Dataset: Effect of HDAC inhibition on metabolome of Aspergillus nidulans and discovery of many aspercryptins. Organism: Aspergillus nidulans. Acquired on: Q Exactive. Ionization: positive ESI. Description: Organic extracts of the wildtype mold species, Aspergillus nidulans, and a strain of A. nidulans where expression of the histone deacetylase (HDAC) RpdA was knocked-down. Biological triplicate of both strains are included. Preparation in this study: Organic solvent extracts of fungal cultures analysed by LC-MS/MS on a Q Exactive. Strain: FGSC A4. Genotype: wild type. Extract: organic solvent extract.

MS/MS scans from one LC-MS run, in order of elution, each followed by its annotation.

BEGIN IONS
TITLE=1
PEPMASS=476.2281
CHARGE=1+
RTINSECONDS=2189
211.1117 13 C15H15O+
219.1380 17 C14H19O2+
223.0601 30 C11H11O5+
227.1066 14 C15H15O2+
235.1329 51 C14H19O3+
305.1534 15
323.1642 28 C21H23O3+
335.1479 14
341.1747 17 C21H25O4+
343.1539 13 C20H23O5+
371.1853 20 C22H27O5+
381.1694 15 C23H25O5+ (C2H9NO3 lost)
399.1802 41 C23H27O6+ (C2H7NO2 lost)
413.1959 19 C24H29O6+ (CH5NO2 lost)
423.1801 25 C25H27O6+ (2 H2O + NH3 lost)
441.1907 57 C25H29O7+ (H2O + NH3 lost)
441.3359 15
459.2013 100 C25H31O8+ (NH3 lost)
END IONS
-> C25H34NO8+; most likely C25H30O8 as [M+NH4]+. No structure assigned. (p = 0.95)

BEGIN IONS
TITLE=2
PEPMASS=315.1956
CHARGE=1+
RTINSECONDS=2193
91.0547 52 C7H7+
92.0581 30
149.0233 24 C8H5O3+
150.0267 16
183.1169 10 C14H15+
195.1168 12 C15H15+
211.1480 33 C16H19+
213.1637 11 C16H21+
225.1638 10 C17H21+ (C3H6O3 lost)
237.1638 22 C18H21+ (C2H6O3 lost)
242.1620 12
255.1742 80 C18H23O+ (C2H4O2 lost)
269.1900 12 C19H25O+ (CH2O2 lost)
279.1746 10 C20H23O+ (2 H2O lost)
296.0634 12
297.1849 65 C20H25O2+ (H2O lost)
297.2209 21
315.1954 100 precursor
END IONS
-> Ion formula C20H27O3+; adduct and structure open. (p = 1.00)

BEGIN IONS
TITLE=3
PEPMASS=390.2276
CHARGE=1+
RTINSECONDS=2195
149.0234 29 C8H5O3+
223.1480 14 C17H19+
235.1480 26
239.1429 15 C17H19O+
251.1428 12
253.1222 12
253.1586 51 C18H21O+
267.1743 18 C19H23O+
281.1535 55 C19H21O2+
283.1692 12 C19H23O2+
285.1848 50 C19H25O2+
295.1691 100 C20H23O2+ (C2H9NO3 lost)
313.1796 46 C20H25O3+ (C2H7NO2 lost)
323.1640 14 C21H23O3+ (CH9NO2 lost)
327.1953 30 C21H27O3+ (CH5NO2 lost)
337.1797 12 C22H25O3+ (2 H2O + NH3 lost)
345.2058 49 C21H29O4+ (CH3NO lost)
355.1902 32 C22H27O4+ (H2O + NH3 lost)
END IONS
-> C22H32NO5+; most likely C22H28O5 as [M+NH4]+. No structure assigned. Likely class: Prenol lipids. (p = 0.90)
